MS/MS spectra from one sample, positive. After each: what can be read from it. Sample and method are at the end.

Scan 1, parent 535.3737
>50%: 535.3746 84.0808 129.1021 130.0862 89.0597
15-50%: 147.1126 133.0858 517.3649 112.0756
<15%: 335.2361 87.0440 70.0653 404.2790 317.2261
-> Likely formula C30H50N2O6 ([M+H]+, ion C30H51N2O6+). Class: Steroids and steroid derivatives. Estimated probability 0.87. RT 234 s.
Chance of each structure for C30H50N2O6 [M+H]+: CC(CCC(=O)NC(CCCCN)C(=O)O)C1CCC2C3C(=O)CC4CC(O)CCC4(C)C3CC(O)C12C (in silico), p=12% | something else, p=88%

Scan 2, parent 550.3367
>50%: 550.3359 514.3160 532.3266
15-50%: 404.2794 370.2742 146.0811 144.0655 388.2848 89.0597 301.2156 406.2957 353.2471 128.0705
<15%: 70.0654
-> The ion is C30H48NO8+. Estimated probability 0.92. RT 238 s.

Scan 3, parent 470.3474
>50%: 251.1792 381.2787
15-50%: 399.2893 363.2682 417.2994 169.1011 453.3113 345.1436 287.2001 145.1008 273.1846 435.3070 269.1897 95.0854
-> Likely formula C26H44O6 ([M+NH4]+, ion C26H48NO6+). Class: Steroids and steroid derivatives. Estimated probability 0.94. RT 243 s.
Chance of each structure for C26H44O6 [M+NH4]+: CCC1C(O)C2C(CC(O)C3(C)C2CC(O)C3C(C)CCC(=O)O)C2(C)CCC(O)CC12, p=9% | CC(C=CC(C)C1CC(O)C2C1(C)CCC1C3(C)CCC(O)C(O)C3C(O)CC12O)CO, p=3% | something else, p=88%

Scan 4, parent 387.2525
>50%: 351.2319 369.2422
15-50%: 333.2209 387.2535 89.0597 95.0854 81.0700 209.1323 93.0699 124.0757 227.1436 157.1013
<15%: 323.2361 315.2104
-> Level 3: related to the [M+H-2H2O]+ ion of 3alpha,6beta,7beta,12alpha-Tetrahydroxy-5beta-cholan-24-oic Acid, CC(CCC(=O)O)C1CCC2C3C(O)C(O)C4CC(O)CCC4(C)C3CC(O)C12C, with -H2 (-2.0157 Da). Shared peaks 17, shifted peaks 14. That gives C24H35O4+. The link is tentative. RT 244 s.

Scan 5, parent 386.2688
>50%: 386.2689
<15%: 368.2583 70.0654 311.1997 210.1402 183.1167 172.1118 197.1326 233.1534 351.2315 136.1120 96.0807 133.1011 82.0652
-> Ion formula probably C24H36NO3+. Estimated probability 0.90. RT 246 s.

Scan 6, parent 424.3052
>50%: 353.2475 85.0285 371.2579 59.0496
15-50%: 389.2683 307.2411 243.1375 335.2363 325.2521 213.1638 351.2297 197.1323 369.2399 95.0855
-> Lipid: CAR 17:3;O (C24H41NO5, [M+H]+). The places of the oxygens and of any double bond are not determined. RT 247 s.

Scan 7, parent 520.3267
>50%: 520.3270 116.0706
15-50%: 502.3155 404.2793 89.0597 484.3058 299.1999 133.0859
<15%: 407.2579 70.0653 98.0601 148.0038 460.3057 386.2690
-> The ion is C29H46NO7+. Estimated probability 1.00. RT 247 s.

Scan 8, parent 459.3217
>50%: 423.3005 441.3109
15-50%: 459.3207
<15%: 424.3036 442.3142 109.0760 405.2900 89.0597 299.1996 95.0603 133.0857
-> The ion is C27H43N2O4+. Estimated probability 0.97. RT 248 s.

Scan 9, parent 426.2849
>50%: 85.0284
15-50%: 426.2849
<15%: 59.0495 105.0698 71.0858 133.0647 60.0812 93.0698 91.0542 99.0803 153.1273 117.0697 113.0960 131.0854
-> Fragments are those of a acylcarnitine. Mass fits CAR 16:3;O2, C23H39NO6, as [M+H]+. Only the carbons, unsaturation and extra oxygens of the chain are known. RT 250 s.

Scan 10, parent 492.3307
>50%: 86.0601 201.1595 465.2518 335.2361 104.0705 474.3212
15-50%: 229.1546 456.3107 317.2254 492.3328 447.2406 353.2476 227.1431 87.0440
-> The ion is C28H46NO6+. Class: Steroids and steroid derivatives. Estimated probability 0.99. RT 255 s.

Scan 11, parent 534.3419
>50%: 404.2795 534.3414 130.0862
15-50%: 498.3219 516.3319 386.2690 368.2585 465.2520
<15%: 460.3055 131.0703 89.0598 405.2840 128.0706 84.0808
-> The ion is C30H48NO7+. Estimated probability 0.95. RT 257 s.

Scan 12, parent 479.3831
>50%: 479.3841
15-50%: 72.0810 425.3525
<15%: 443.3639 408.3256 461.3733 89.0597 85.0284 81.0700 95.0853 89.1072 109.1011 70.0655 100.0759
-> Tentative: Putrescine-CA (C28H50N2O4, [M+H]+), CC(CCC(=O)NCCCCN)C1CCC2C3C(O)CC4CC(O)CCC4(C)C3CC(O)C12C, or a close isomer. RT 260 s.

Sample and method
Organism or sample type: Homo sapiens
Acquired on: Q Exactive
Study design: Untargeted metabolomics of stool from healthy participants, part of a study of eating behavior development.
Extract: ethanol-water (9:1)
Method: C18 RP-UHPLC, Q Exactive, positive mode
Material: stool
Clinical group: healthy
Project: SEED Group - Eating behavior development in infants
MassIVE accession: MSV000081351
